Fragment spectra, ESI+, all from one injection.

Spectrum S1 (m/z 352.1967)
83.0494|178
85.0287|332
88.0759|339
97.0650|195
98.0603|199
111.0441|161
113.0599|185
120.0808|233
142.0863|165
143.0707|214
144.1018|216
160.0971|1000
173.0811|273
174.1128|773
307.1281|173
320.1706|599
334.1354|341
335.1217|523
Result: Composition C15H30NO8+; not identified further. Class: Organooxygen compounds. Estimated probability 1.00. Retention 133 s.
Annotated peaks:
83.0494 C5H7O+
85.0287 C4H5O2+
88.0759 C4H10NO+
97.0650 C6H9O+
98.0603 C5H8NO+
111.0441 C6H7O2+
113.0599 C6H9O2+
120.0808 C8H10N+
142.0863 C7H12NO2+
143.0707 C7H11O3+
144.1018 C7H14NO2+
160.0971 C7H14NO3+
173.0811 C8H13O4+
174.1128 C8H16NO3+
320.1706 C14H26NO7+ loss of CH4O

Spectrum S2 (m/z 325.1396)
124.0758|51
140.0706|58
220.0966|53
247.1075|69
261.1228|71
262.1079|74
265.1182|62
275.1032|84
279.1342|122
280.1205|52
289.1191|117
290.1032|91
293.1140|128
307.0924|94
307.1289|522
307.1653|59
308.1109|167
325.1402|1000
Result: Composition C15H21N2O6+; not identified further. Estimated probability 0.99. Retention 134 s.
Annotated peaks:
124.0758 C7H10NO+
140.0706 C7H10NO2+
220.0966 C12H14NO3+
247.1075 C13H15N2O3+ loss of C2H6O3
261.1228 C14H17N2O3+ loss of CH2O2 + H2O
262.1079 C14H16NO4+ loss of CH5NO2
265.1182 C13H17N2O4+ loss of C2H4O2
275.1032 C14H15N2O4+ loss of CH6O2
279.1342 C14H19N2O4+ loss of CH2O2
289.1191 C15H17N2O4+ loss of 2 H2O
290.1032 C15H16NO5+ loss of H2O + NH3
293.1140 C14H17N2O5+ loss of CH4O
307.1289 C15H19N2O5+ loss of H2O
325.1402 precursor

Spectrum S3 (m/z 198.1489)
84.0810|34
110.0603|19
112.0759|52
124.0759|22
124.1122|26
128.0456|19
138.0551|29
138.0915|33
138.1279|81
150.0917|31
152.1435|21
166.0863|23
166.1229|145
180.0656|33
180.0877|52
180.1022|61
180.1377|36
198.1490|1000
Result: Composition C11H20NO2+; not identified further. Estimated probability 0.97. Retention 134 s.
Annotated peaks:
84.0810 C5H10N+
110.0603 C6H8NO+ loss of C5H12O
112.0759 C6H10NO+ loss of C5H10O
124.0759 C7H10NO+ loss of C4H10O
124.1122 C8H14N+ loss of C3H6O2
138.0915 C8H12NO+ loss of C3H8O
138.1279 C9H16N+ loss of C2H4O2
150.0917 C9H12NO+ loss of C2H8O
152.1435 C10H18N+ loss of CH2O2
166.1229 C10H16NO+ loss of CH4O
180.1377 C11H18NO+ loss of H2O
198.1490 precursor

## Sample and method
Source given for the study: Ocean Environmental Samples
MS platform: Q Exactive
Sample metadata: method: Q Exactive LC-MS
Project: 220420 PlumesBlooms EnvMetabOrbi
Keywords: Ocean
Accession: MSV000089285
